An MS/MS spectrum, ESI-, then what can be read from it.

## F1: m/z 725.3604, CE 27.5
Major [over 20%]: 665.3762,489.2710 [C24H41O10-],471.2602 [C24H39O9-],253.0929 [C9H17O8-],201.1135 [C10H17O4-],113.0246 [C5H5O3-],101.0245 [C4H5O3-],89.0246 [C3H5O3-],71.0139 [C3H3O2-],59.0138 [C2H3O2-]
Which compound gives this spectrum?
Ion formula C33H57O17-; adduct and structure open. Estimated probability 0.94.

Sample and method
Species named by the depositors: Platycodon grandiflorus
MS platform: Q Exactive
Dataset: Reference metabolome of Platycodon grandiflorus, several tissues, redundant spectra removed
